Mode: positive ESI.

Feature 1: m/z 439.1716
> (146.063, 2)
> (147.044, 4) (C9H7O2+)
> (148.076, 15) (C9H10NO+)
> (160.076, 26) (C10H10NO+)
> (161.081, 3)
> (191.118, 5) (C11H15N2O+)
> (202.089, 4)
> (203.092, 3) (C9H15O5+)
> (364.137, 2)
> (391.057, 2)
> (395.185, 3)
> (396.132, 3)
> (408.127, 2)
> (439.172, 100) (C20H27N2O9+ (precursor))
Result: Ion C20H27N2O9+, likely [M+H]+ of C20H26N2O9; structure open. It comes off at 1.4 min.
Ranked candidates for C20H26N2O9 [M+H]+: 0.18 CNCCc1c[nH]c2ccc(OC3OC(COC(=O)CC(=O)O)C(O)C(O)C3O)cc12 (in silico); 0.82 none of these

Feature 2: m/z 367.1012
> (143.086, 6) (C11H11+)
> (147.044, 10) (C9H7O2+)
> (159.042, 10) (C8H8NaO2+)
> (177.053, 28) (C8H10NaO3+)
> (187.037, 83) (C9H8NaO3+)
> (188.038, 6)
> (191.061, 6)
> (203.057, 7)
> (277.155, 6)
> (288.076, 7)
> (315.994, 7)
> (345.303, 6)
> (365.139, 16)
> (367.101, 100) (C15H20NaO9+ (precursor))
Result: The ion is C15H20NaO9+. It comes off at 1.6 min.

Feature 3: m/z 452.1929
> (147.047, 7)
> (160.074, 4)
> (188.072, 4) (C11H10NO2+)
> (202.085, 4)
> (218.082, 25) (C12H12NO3+)
> (219.085, 4)
> (230.119, 6) (C14H16NO2+)
> (235.169, 5) (C15H23O2+)
> (257.104, 4)
> (272.129, 25) (C16H18NO3+)
> (273.132, 5)
> (290.140, 76) (C16H20NO4+)
> (291.144, 16)
> (452.193, 100) (C22H30NO9+ (precursor))
Result: Ion C22H30NO9+, likely [M+H]+ of C22H29NO9; structure open. Class: Quinolines and derivatives. It comes off at 1.6 min.

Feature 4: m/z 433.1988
> (116.050, 4)
> (121.066, 12) (C8H9O+)
> (127.039, 4)
> (134.060, 100) (C8H8NO+)
> (135.061, 10)
> (138.094, 4)
> (180.103, 5) (C10H14NO2+)
> (195.074, 4)
> (219.080, 3)
> (224.111, 3)
> (296.115, 24)
> (355.076, 3)
> (417.096, 3)
> (433.197, 49) (C22H29N2O7+ (precursor))
Result: Ion C22H29N2O7+, likely [M+H]+ of C22H28N2O7; structure open. Class: Benzene and substituted derivatives. It comes off at 2.6 min.
Ranked candidates for C22H28N2O7 [M+H]+: 0.19 CNc1ccccc1C(=O)OCC1OC(Oc2ccc(CCN)cc2)C(O)C(O)C1O (in silico); 0.81 none of these

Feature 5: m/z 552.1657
> (175.040, 10) (C10H7O3+)
> (179.049, 9)
> (187.040, 10)
> (203.071, 100) (C12H11O3+)
> (204.073, 12)
> (233.061, 7)
> (245.083, 11) (C9H15N3O3S+•)
> (308.092, 5)
> (320.095, 5) (C16H18NO4S+)
> (423.124, 22) (C19H23N2O7S+)
> (477.133, 11) (C22H25N2O8S+ loss of C2H5NO2)
> (478.138, 5)
> (511.194, 11)
> (552.166, 43) (C24H30N3O10S+ (precursor))
Result: Ion C24H30N3O10S+, likely [M+H]+ of C24H29N3O10S; structure open. It comes off at 2.6 min.
Ranked candidates for C24H29N3O10S [M+H]+: 0.16 CC1(C)Oc2ccc3ccc(=O)oc3c2C(SCC(NC(=O)CCC(N)C(=O)O)C(=O)NCC(=O)O)C1O (in silico); 0.84 none of these

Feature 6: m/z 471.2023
> (95.049, 3) (C6H7O+)
> (133.066, 3) (C9H9O+)
> (161.060, 23) (C10H9O2+)
> (213.091, 4) (C14H13O2+)
> (339.196, 3) (C22H27O3+)
> (367.193, 5)
> (407.187, 6) (C25H27O5+ loss of CH2O2 + H2O)
> (409.203, 3) (C25H29O5+ loss of CH2O3)
> (425.197, 51) (C25H29O6+ loss of CH2O2)
> (426.202, 12)
> (427.211, 11)
> (428.215, 4)
> (453.190, 4)
> (471.202, 100) (C26H31O8+ (precursor))
Result: The ion is C26H31O8+. It comes off at 2.7 min.

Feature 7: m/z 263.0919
> (147.044, 1)
> (175.039, 14) (C10H7O3+ loss of C4H8O2)
> (176.044, 2)
> (187.040, 10) (C11H7O3+ loss of C3H8O2)
> (189.018, 4)
> (191.035, 18) (C10H7O4+ loss of C4H8O)
> (192.042, 2)
> (203.071, 69) (C12H11O3+ loss of C2H4O2)
> (204.074, 12)
> (215.064, 2)
> (217.087, 3)
> (227.069, 3)
> (245.081, 8) (C14H13O4+ loss of H2O)
> (263.092, 100) (C14H15O5+ (precursor))
Result: The ion is C14H15O5+. It comes off at 2.8 min.

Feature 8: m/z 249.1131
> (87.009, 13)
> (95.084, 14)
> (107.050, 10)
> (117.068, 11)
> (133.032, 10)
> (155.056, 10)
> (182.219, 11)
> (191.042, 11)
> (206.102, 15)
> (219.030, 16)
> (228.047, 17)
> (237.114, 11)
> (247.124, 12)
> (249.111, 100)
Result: Not annotated. It comes off at 2.3 min.

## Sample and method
Organism: Citrus sinensis
Acquired on: maXis 4G
Preparation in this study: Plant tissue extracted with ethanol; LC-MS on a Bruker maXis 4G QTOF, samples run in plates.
Material: Roots
Strain: Hamlin
Genotype: rootstock: Swingle
Hlb disease rating: 3
Data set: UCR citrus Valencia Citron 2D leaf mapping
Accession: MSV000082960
